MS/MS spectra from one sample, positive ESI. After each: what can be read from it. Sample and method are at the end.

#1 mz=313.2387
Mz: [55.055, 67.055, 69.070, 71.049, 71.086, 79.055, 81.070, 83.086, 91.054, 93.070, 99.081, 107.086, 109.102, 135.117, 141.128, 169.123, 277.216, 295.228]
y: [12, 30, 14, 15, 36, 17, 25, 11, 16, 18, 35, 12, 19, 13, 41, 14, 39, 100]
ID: Ion formula probably C18H33O4+. Estimated probability 0.72. Eluted at 6.1 min.
Ranked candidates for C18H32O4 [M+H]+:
  CCCCCC(=O)CCCC(=O)CCCCCCCC(=O)O (in silico) 0.09
  none of these 0.91
Fragment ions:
  55.055 = C4H7+
  67.055 = C5H7+
  69.070 = C5H9+
  71.049 = C4H7O+
  71.086 = C5H11+
  79.055 = C6H7+
  81.070 = C6H9+
  83.086 = C6H11+
  91.054 = C7H7+
  93.070 = C7H9+
  99.081 = C6H11O+
  107.086 = C8H11+
  109.102 = C8H13+
  135.117 = C10H15+
  141.128 = C9H17O+
  169.123 = C10H17O2+
  277.216 = C18H29O2+ loss of 2 H2O
  295.228 = C18H31O3+ loss of H2O

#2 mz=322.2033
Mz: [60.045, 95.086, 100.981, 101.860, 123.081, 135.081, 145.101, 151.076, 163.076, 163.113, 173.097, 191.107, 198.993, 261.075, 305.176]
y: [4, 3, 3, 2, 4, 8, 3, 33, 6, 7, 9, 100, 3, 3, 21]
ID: The ion is C18H28NO4+. Estimated probability 1.00. Eluted at 6.3 min.
Fragment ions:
  135.081 = C9H11O+
  151.076 = C9H11O2+
  163.076 = C10H11O2+
  163.113 = C11H15O+
  173.097 = C12H13O+
  191.107 = C12H15O2+
  305.176 = C18H25O4+ loss of NH3

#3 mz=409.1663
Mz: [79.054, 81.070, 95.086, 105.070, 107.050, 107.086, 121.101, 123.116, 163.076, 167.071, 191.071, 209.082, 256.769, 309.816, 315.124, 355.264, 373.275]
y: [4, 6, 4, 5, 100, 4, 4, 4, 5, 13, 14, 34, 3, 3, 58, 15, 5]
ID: C24H25O6+; most likely C24H24O6 as [M+H]+. No structure assigned. Class: Diarylheptanoids. Estimated probability 0.97. Eluted at 6.4 min.
Fragment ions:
  79.054 = C6H7+
  81.070 = C6H9+
  105.070 = C8H9+
  107.050 = C7H7O+
  107.086 = C8H11+
  163.076 = C10H11O2+
  167.071 = C9H11O3+
  191.071 = C11H11O3+
  209.082 = C11H13O4+
  315.124 = C18H19O5+ loss of C6H6O

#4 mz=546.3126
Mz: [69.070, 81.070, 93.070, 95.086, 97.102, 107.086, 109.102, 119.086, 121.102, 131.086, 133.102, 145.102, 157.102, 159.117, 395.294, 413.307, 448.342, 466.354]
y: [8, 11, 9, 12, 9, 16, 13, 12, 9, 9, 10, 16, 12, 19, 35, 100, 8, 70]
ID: The ion is C27H48NO8S+. Class: Steroids and steroid derivatives. Estimated probability 0.97. Eluted at 6.4 min.
Fragment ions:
  69.070 = C5H9+
  81.070 = C6H9+
  93.070 = C7H9+
  95.086 = C7H11+
  97.102 = C7H13+
  107.086 = C8H11+
  109.102 = C8H13+
  119.086 = C9H11+
  121.102 = C9H13+
  131.086 = C10H11+
  133.102 = C10H13+
  145.102 = C11H13+
  157.102 = C12H13+
  159.117 = C12H15+
  413.307 = C24H45O3S+
  448.342 = C27H46NO4+ loss of H2O4S
  466.354 = C27H48NO5+ loss of SO3

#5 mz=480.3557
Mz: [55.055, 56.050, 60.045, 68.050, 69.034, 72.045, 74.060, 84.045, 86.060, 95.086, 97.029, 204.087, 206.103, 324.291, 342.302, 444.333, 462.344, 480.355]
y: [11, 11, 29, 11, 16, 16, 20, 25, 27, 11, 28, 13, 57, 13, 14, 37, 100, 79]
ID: C24H50NO8+; most likely C24H49NO8 as [M+H]+. No structure assigned. Estimated probability 0.97. Eluted at 6.5 min.
Fragment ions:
  55.055 = C4H7+
  56.050 = C3H6N+
  60.045 = C2H6NO+
  68.050 = C4H6N+
  69.034 = C4H5O+
  72.045 = C3H6NO+
  74.060 = C3H8NO+
  84.045 = C4H6NO+
  86.060 = C4H8NO+
  95.086 = C7H11+
  97.029 = C5H5O2+
  204.087 = C8H14NO5+
  206.103 = C8H16NO5+
  342.302 = C20H40NO3+
  444.333 = C24H46NO6+ loss of 2 H2O
  462.344 = C24H48NO7+ loss of H2O
  480.355 = precursor

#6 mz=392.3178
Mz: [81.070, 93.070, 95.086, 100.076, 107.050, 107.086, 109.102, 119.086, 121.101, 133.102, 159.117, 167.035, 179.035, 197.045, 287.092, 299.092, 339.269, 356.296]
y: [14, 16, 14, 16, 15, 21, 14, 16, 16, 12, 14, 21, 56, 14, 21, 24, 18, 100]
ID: C24H42NO3+; most likely C24H41NO3 as [M+H]+. No structure assigned. Class: Steroids and steroid derivatives. Estimated probability 0.93. Eluted at 6.5 min.
Ranked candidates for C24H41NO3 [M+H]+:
  CC(CCC(N)=O)C1CCC2C3CCC4CC(O)CCC4(C)C3CC(O)C12C 0.45
  CC(CCC(N)=O)C1CCC2C3C(O)CC4CC(O)CCC4(C)C3CCC12C 0.19
  CC(CCC(N)=O)C1C(O)(O)CC2C3CCC4CCCCC4(C)C3CCC21C 0.03
  none of these 0.33
Fragment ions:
  81.070 = C6H9+
  93.070 = C7H9+
  95.086 = C7H11+
  100.076 = C5H10NO+
  107.050 = C7H7O+
  107.086 = C8H11+
  109.102 = C8H13+
  119.086 = C9H11+
  121.101 = C9H13+
  133.102 = C10H13+
  159.117 = C12H15+
  339.269 = C24H35O+ loss of 2 H2O + NH3
  356.296 = C24H38NO+ loss of 2 H2O

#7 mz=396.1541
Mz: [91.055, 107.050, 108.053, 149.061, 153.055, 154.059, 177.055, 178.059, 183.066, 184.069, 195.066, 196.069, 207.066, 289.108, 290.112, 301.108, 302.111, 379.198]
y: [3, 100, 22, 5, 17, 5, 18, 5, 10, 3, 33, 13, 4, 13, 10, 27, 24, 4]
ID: No confident match or formula. Eluted at 6.5 min.

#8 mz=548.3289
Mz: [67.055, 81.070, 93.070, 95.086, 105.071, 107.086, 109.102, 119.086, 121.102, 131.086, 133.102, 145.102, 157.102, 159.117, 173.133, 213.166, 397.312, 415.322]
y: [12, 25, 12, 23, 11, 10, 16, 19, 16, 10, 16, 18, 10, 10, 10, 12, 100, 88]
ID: C27H50NO8S+; most likely C27H46O8S as [M+NH4]+. No structure assigned. Class: Steroids and steroid derivatives. Estimated probability 0.96. Eluted at 6.5 min.
Fragment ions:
  67.055 = C5H7+
  81.070 = C6H9+
  93.070 = C7H9+
  95.086 = C7H11+
  105.071 = C8H9+
  107.086 = C8H11+
  109.102 = C8H13+
  119.086 = C9H11+
  121.102 = C9H13+
  131.086 = C10H11+
  133.102 = C10H13+
  145.102 = C11H13+
  157.102 = C12H13+
  159.117 = C12H15+
  173.133 = C13H17+
  213.166 = C16H21+
  397.312 = C24H45O2S+

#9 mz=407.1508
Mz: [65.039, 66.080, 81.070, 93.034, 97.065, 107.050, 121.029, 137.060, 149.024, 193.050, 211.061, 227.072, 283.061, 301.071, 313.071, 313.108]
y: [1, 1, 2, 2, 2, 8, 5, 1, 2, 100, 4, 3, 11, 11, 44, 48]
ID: C24H23O6+; most likely C24H22O6 as [M+H]+. No structure assigned. Estimated probability 0.93. Eluted at 6.6 min.
Fragment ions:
  107.050 = C7H7O+
  121.029 = C7H5O2+
  193.050 = C10H9O4+
  283.061 = C16H11O5+
  301.071 = C16H13O6+
  313.071 = C17H13O6+ loss of C7H10
  313.108 = C18H17O5+ loss of C6H6O

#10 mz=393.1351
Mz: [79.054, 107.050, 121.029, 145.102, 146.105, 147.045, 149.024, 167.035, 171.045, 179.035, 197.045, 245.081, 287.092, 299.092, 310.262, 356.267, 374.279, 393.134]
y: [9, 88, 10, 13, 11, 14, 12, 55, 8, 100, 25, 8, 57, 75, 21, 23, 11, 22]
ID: The ion is C23H21O6+. Estimated probability 1.00. Eluted at 6.6 min.
Fragment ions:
  79.054 = C6H7+
  107.050 = C7H7O+
  121.029 = C7H5O2+
  145.102 = C11H13+
  147.045 = C9H7O2+
  149.024 = C8H5O3+
  167.035 = C8H7O4+
  171.045 = C11H7O2+
  179.035 = C9H7O4+
  197.045 = C9H9O5+
  245.081 = C14H13O4+
  287.092 = C16H15O5+
  299.092 = C17H15O5+ loss of C6H6O
  393.134 = precursor

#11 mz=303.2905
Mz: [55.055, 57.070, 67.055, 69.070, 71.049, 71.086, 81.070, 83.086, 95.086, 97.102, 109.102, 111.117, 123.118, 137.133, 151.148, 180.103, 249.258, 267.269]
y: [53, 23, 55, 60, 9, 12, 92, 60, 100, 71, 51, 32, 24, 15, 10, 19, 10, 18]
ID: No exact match. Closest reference: 9,10-Dihydroxystearic acid, CCCCCCCCC(O)C(O)CCCCCCCC(=O)O ([M+H-H2O]+ 299.2581), shifted by +4.0313 (+H4). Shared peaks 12, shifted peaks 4. That gives C18H39O3+. Suggests four more hydrogens. The formula is firmer than the structure. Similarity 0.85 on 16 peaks. Eluted at 6.7 min.
Fragment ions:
  55.055 = C4H7+
  57.070 = C4H9+
  67.055 = C5H7+
  69.070 = C5H9+
  71.086 = C5H11+
  81.070 = C6H9+
  83.086 = C6H11+
  95.086 = C7H11+
  97.102 = C7H13+
  109.102 = C8H13+
  111.117 = C8H15+
  123.118 = C9H15+
  137.133 = C10H17+
  151.148 = C11H19+
  249.258 = C18H33+ loss of 3 H2O
  267.269 = C18H35O+ loss of 2 H2O

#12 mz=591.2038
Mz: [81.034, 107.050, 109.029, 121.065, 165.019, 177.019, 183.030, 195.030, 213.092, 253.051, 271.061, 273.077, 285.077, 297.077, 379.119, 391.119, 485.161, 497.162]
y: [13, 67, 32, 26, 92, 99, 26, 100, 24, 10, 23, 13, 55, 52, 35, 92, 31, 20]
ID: C36H31O8+; most likely C36H30O8 as [M+H]+. No structure assigned. Class: Diarylheptanoids. Estimated probability 0.97. Eluted at 6.7 min.
Fragment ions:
  81.034 = C5H5O+
  107.050 = C7H7O+
  109.029 = C6H5O2+
  121.065 = C8H9O+
  165.019 = C8H5O4+
  177.019 = C9H5O4+
  183.030 = C8H7O5+
  195.030 = C9H7O5+
  213.092 = C14H13O2+
  253.051 = C15H9O4+
  271.061 = C15H11O5+
  273.077 = C15H13O5+
  285.077 = C16H13O5+
  297.077 = C17H13O5+
  379.119 = C22H19O6+
  391.119 = C23H19O6+
  485.161 = C29H25O7+
  497.162 = C30H25O7+ loss of C6H6O

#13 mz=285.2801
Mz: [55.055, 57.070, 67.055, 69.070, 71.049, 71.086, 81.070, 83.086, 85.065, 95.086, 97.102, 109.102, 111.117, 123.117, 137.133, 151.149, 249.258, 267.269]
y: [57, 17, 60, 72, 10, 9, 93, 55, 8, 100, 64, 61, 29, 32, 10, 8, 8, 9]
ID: The ion is C18H37O2+. Class: Fatty Acyls. Estimated probability 1.00. Eluted at 6.8 min.
Fragment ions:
  55.055 = C4H7+
  57.070 = C4H9+
  67.055 = C5H7+
  69.070 = C5H9+
  71.049 = C4H7O+
  71.086 = C5H11+
  81.070 = C6H9+
  83.086 = C6H11+
  85.065 = C5H9O+
  95.086 = C7H11+
  97.102 = C7H13+
  109.102 = C8H13+
  111.117 = C8H15+
  123.117 = C9H15+
  137.133 = C10H17+
  151.149 = C11H19+
  249.258 = C18H33+ loss of 2 H2O
  267.269 = C18H35O+ loss of H2O

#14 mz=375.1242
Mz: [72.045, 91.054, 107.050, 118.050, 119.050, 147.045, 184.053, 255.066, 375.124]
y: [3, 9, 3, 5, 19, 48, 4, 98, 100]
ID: C23H19O5+; most likely C23H18O5 as [M+H]+. No structure assigned. Estimated probability 0.94. Eluted at 6.8 min.
Ranked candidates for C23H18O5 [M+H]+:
  O=C1CC(c2ccc(O)cc2)Oc2c(C=Cc3ccccc3)c(O)cc(O)c21 0.14
  O=C1CC(c2ccc(O)cc2)Oc2cc(O)c(C=Cc3ccccc3)c(O)c21 0.11
  none of these 0.75
Fragment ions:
  91.054 = C7H7+
  119.050 = C8H7O+
  147.045 = C9H7O2+
  255.066 = C15H11O4+
  375.124 = precursor

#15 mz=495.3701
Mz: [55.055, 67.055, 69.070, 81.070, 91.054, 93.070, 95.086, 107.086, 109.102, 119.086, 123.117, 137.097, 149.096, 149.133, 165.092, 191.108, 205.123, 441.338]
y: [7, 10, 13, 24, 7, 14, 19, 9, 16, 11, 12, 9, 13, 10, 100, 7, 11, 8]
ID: C29H51O6+; most likely C29H50O6 as [M+H]+. No structure assigned. Class: Prenol lipids. Estimated probability 0.93. Eluted at 6.9 min.
Fragment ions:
  55.055 = C4H7+
  67.055 = C5H7+
  69.070 = C5H9+
  81.070 = C6H9+
  91.054 = C7H7+
  93.070 = C7H9+
  95.086 = C7H11+
  107.086 = C8H11+
  109.102 = C8H13+
  119.086 = C9H11+
  123.117 = C9H15+
  137.097 = C9H13O+
  149.096 = C10H13O+
  149.133 = C11H17+
  165.092 = C10H13O2+
  191.108 = C12H15O2+
  205.123 = C13H17O2+
  441.338 = C29H45O3+ loss of 3 H2O

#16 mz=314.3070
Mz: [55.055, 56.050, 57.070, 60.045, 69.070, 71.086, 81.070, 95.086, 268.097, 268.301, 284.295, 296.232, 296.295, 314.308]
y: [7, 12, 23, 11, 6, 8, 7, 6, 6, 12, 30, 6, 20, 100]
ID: The ion is C19H40NO2+. Estimated probability 1.00. Eluted at 7.1 min.
Ranked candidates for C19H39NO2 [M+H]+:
  2-amino-1-hydroxynonadecan-3-one, CCCCCCCCCCCCCCCCC(=O)C(N)CO 0.10
  none of these 0.90
Fragment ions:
  55.055 = C4H7+
  56.050 = C3H6N+
  57.070 = C4H9+
  60.045 = C2H6NO+
  69.070 = C5H9+
  71.086 = C5H11+
  81.070 = C6H9+
  95.086 = C7H11+
  268.301 = C18H38N+ loss of CH2O2
  284.295 = C18H38NO+ loss of CH2O
  296.295 = C19H38NO+ loss of H2O
  314.308 = precursor

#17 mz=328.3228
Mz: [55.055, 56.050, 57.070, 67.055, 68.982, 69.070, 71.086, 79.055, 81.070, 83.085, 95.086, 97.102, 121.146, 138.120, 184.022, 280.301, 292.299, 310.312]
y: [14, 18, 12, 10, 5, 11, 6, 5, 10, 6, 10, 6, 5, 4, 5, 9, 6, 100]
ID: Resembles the [M+H]+ spectrum of 1-(hydroxyamino)pentadecan-2-ol (CCCCCCCCCCCCCC(O)CNO, m/z 260.2584); the precursor differs by +C5H8. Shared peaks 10, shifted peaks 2. So [M+H]+ of C20H41NO2. The link is tentative. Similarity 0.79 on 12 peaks. Eluted at 7.2 min.
Fragment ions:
  55.055 = C4H7+
  56.050 = C3H6N+
  57.070 = C4H9+
  67.055 = C5H7+
  69.070 = C5H9+
  71.086 = C5H11+
  81.070 = C6H9+
  83.085 = C6H11+
  95.086 = C7H11+
  97.102 = C7H13+
  292.299 = C20H38N+ loss of 2 H2O
  310.312 = C20H40NO+ loss of H2O

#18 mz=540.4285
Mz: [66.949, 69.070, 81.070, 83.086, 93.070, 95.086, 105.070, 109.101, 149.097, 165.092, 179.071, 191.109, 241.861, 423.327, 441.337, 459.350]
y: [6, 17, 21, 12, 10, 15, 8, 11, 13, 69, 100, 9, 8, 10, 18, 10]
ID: The ion is C31H58NO6+. Estimated probability 0.93. Eluted at 7.2 min.
Fragment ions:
  69.070 = C5H9+
  81.070 = C6H9+
  83.086 = C6H11+
  93.070 = C7H9+
  95.086 = C7H11+
  105.070 = C8H9+
  109.101 = C8H13+
  149.097 = C10H13O+
  165.092 = C10H13O2+
  179.071 = C10H11O3+
  191.109 = C12H15O2+
  423.327 = C29H43O2+
  441.337 = C29H45O3+ loss of C2H13NO3
  459.350 = C29H47O4+ loss of C2H11NO2

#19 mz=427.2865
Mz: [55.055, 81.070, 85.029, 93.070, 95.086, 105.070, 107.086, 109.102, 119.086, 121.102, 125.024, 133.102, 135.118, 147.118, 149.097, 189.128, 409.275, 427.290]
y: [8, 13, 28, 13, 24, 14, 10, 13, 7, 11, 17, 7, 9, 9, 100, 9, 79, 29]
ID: Ion formula probably C27H39O4+. Estimated probability 0.55. Eluted at 7.3 min.
Fragment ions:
  55.055 = C4H7+
  81.070 = C6H9+
  85.029 = C4H5O2+
  93.070 = C7H9+
  95.086 = C7H11+
  105.070 = C8H9+
  107.086 = C8H11+
  109.102 = C8H13+
  119.086 = C9H11+
  121.102 = C9H13+
  125.024 = C6H5O3+
  133.102 = C10H13+
  135.118 = C10H15+
  147.118 = C11H15+
  149.097 = C10H13O+
  189.128 = C13H17O+
  409.275 = C27H37O3+ loss of H2O
  427.290 = precursor

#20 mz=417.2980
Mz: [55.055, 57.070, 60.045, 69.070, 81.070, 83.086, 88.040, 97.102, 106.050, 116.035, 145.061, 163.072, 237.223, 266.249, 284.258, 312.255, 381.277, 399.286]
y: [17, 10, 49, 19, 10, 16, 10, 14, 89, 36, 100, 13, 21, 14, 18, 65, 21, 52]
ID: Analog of 3-hydroxyhexadecanoyl serine (CCCCCCCCCCCCCC(O)CC(=O)NC(CO)C(=O)O); mass difference +57.0215, +C2H3NO. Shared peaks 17, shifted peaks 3. Likely C21H40N2O6, observed as [M+H]+. The link is tentative. Eluted at 7.5 min.
Fragment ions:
  55.055 = C4H7+
  57.070 = C4H9+
  60.045 = C2H6NO+
  69.070 = C5H9+
  81.070 = C6H9+
  83.086 = C6H11+
  88.040 = C3H6NO2+
  97.102 = C7H13+
  106.050 = C3H8NO3+
  145.061 = C5H9N2O3+
  163.072 = C5H11N2O4+
  237.223 = C16H29O+
  381.277 = C21H37N2O4+ loss of 2 H2O
  399.286 = C21H39N2O5+ loss of H2O

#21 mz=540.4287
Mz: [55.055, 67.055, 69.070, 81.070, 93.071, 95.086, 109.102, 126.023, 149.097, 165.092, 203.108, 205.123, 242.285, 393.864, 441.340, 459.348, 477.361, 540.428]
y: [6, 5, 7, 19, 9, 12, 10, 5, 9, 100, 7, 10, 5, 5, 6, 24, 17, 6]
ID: The ion is C31H58NO6+. Class: Prenol lipids. Estimated probability 0.95. Eluted at 7.5 min.
Fragment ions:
  55.055 = C4H7+
  67.055 = C5H7+
  69.070 = C5H9+
  81.070 = C6H9+
  93.071 = C7H9+
  95.086 = C7H11+
  109.102 = C8H13+
  149.097 = C10H13O+
  165.092 = C10H13O2+
  203.108 = C13H15O2+
  205.123 = C13H17O2+
  242.285 = C16H36N+
  441.340 = C29H45O3+ loss of C2H13NO3
  459.348 = C29H47O4+ loss of C2H11NO2
  477.361 = C29H49O5+ loss of C2H9NO
  540.428 = precursor

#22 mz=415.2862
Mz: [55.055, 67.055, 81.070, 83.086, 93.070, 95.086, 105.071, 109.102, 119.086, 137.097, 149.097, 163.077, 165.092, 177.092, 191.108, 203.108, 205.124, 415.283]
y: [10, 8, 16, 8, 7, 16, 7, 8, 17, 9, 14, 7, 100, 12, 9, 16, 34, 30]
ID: The ion is C26H39O4+. Estimated probability 1.00. Eluted at 7.7 min.
Fragment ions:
  55.055 = C4H7+
  67.055 = C5H7+
  81.070 = C6H9+
  83.086 = C6H11+
  93.070 = C7H9+
  95.086 = C7H11+
  105.071 = C8H9+
  109.102 = C8H13+
  119.086 = C9H11+
  137.097 = C9H13O+
  149.097 = C10H13O+
  163.077 = C10H11O2+
  165.092 = C10H13O2+
  177.092 = C11H13O2+
  191.108 = C12H15O2+
  203.108 = C13H15O2+
  205.124 = C13H17O2+
  415.283 = precursor

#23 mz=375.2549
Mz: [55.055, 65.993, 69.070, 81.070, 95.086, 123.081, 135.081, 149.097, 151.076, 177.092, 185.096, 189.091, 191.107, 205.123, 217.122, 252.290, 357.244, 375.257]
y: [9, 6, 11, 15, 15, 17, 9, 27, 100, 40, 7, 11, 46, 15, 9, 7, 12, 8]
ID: The ion is C23H35O4+. Estimated probability 0.99. Eluted at 7.8 min.
Fragment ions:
  55.055 = C4H7+
  69.070 = C5H9+
  81.070 = C6H9+
  95.086 = C7H11+
  123.081 = C8H11O+
  135.081 = C9H11O+
  149.097 = C10H13O+
  151.076 = C9H11O2+
  177.092 = C11H13O2+
  185.096 = C13H13O+
  189.091 = C12H13O2+
  191.107 = C12H15O2+
  205.123 = C13H17O2+
  217.122 = C14H17O2+
  357.244 = C23H33O3+ loss of H2O
  375.257 = precursor

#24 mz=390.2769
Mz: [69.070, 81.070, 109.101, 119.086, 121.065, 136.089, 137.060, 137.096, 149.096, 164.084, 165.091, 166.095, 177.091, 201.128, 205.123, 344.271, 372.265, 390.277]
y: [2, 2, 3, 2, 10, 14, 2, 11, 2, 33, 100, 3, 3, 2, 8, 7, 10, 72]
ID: Level 4: C22H35N3O3 | [M+H]+. Eluted at 8.0 min.
Fragment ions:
  121.065 = C8H9O+
  137.096 = C9H13O+
  165.091 = C10H13O2+
  205.123 = C13H17O2+
  344.271 = C21H34N3O+ loss of CH2O2
  372.265 = C22H34N3O2+ loss of H2O
  390.277 = precursor

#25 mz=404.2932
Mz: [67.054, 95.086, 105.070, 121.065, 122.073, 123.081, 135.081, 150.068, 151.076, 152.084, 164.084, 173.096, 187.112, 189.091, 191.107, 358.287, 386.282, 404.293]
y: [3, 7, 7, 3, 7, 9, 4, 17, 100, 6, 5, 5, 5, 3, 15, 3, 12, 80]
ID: Formula only (level 4): C23H37N3O3, [M+H]+. Eluted at 8.2 min.
Fragment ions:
  95.086 = C7H11+
  105.070 = C8H9+
  123.081 = C8H11O+
  151.076 = C9H11O2+
  173.096 = C12H13O+
  187.112 = C13H15O+
  191.107 = C12H15O2+
  386.282 = C23H36N3O2+ loss of H2O
  404.293 = precursor

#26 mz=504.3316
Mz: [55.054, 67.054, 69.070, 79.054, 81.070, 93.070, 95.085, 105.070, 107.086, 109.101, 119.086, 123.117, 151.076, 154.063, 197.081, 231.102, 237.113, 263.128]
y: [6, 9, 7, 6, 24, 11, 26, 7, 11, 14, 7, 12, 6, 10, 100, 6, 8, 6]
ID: C29H46NO6+; most likely C29H42O6 as [M+NH4]+. No structure assigned. Estimated probability 0.92. Eluted at 8.5 min.
Fragment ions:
  55.054 = C4H7+
  67.054 = C5H7+
  69.070 = C5H9+
  79.054 = C6H7+
  81.070 = C6H9+
  93.070 = C7H9+
  95.085 = C7H11+
  105.070 = C8H9+
  107.086 = C8H11+
  109.101 = C8H13+
  119.086 = C9H11+
  123.117 = C9H15+
  151.076 = C9H11O2+
  197.081 = C10H13O4+
  231.102 = C14H15O3+
  237.113 = C13H17O4+
  263.128 = C15H19O4+

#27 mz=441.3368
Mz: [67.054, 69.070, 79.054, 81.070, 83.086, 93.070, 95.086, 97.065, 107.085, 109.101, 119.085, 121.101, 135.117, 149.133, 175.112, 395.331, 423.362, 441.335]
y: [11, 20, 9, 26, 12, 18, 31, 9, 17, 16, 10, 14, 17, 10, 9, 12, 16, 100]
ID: Ion formula probably C29H45O3+. Estimated probability 0.88. Eluted at 8.6 min.
Fragment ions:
  67.054 = C5H7+
  69.070 = C5H9+
  79.054 = C6H7+
  81.070 = C6H9+
  83.086 = C6H11+
  93.070 = C7H9+
  95.086 = C7H11+
  97.065 = C6H9O+
  107.085 = C8H11+
  109.101 = C8H13+
  119.085 = C9H11+
  121.101 = C9H13+
  135.117 = C10H15+
  149.133 = C11H17+
  175.112 = C12H15O+
  395.331 = C28H43O+ loss of CH2O2
  441.335 = precursor

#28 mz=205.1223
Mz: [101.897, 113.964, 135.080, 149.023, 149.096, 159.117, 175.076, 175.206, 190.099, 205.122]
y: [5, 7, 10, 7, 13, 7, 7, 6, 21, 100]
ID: The ion is C13H17O2+. Estimated probability 1.00. Eluted at 8.8 min.
Ranked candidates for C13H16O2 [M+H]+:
  2,5,7,8-tetramethyl-2H-chromen-6-ol, Cc1c(C)c2c(c(C)c1O)C=CC(C)O2 0.07
  8-hydroxy-4,5,7-trimethyl-3,4-dihydro-2H-naphthalen-1-one, Cc1cc(C)c2c(c1O)C(=O)CCC2C 0.04
  6-methoxy-2,4,7-trimethyl-2,3-dihydroinden-1-one, COc1cc(C)c2c(c1C)C(=O)C(C)C2 0.03
  none of these 0.86
Fragment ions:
  135.080 = C9H11O+ loss of C4H6O
  149.096 = C10H13O+ loss of C3H4O
  159.117 = C12H15+ loss of CH2O2
  175.076 = C11H11O2+ loss of C2H6
  205.122 = precursor

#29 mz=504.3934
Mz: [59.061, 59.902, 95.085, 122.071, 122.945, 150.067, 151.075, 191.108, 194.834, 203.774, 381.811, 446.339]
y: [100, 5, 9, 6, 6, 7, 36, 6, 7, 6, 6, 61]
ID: No confident match or formula. Eluted at 8.9 min.

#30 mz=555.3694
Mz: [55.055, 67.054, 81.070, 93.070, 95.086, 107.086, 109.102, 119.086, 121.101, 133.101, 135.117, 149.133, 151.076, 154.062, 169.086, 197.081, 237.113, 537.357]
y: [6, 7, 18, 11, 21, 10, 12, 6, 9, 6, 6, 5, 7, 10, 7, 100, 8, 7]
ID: The ion is C34H51O6+. Estimated probability 0.94. Eluted at 9.2 min.
Fragment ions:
  55.055 = C4H7+
  67.054 = C5H7+
  81.070 = C6H9+
  93.070 = C7H9+
  95.086 = C7H11+
  107.086 = C8H11+
  109.102 = C8H13+
  119.086 = C9H11+
  121.101 = C9H13+
  133.101 = C10H13+
  135.117 = C10H15+
  149.133 = C11H17+
  151.076 = C9H11O2+
  169.086 = C9H13O3+
  197.081 = C10H13O4+
  237.113 = C13H17O4+
  537.357 = C34H49O5+ loss of H2O

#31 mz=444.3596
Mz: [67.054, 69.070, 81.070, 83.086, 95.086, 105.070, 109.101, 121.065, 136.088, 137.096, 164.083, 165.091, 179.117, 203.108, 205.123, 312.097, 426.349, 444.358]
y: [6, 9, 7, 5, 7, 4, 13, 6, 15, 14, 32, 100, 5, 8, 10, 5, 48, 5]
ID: Ion C27H46N3O2+; neutral C27H45N3O2, RDBE 7; structure open. Eluted at 9.2 min.
Fragment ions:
  67.054 = C5H7+
  69.070 = C5H9+
  81.070 = C6H9+
  83.086 = C6H11+
  95.086 = C7H11+
  105.070 = C8H9+
  109.101 = C8H13+
  121.065 = C8H9O+
  137.096 = C9H13O+
  164.083 = C8H10N3O+
  165.091 = C10H13O2+
  203.108 = C13H15O2+
  205.123 = C13H17O2+
  426.349 = C27H44N3O+ loss of H2O
  444.358 = precursor

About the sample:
Species: Mus musculus
Mass spectrometer: Q Exactive
Study: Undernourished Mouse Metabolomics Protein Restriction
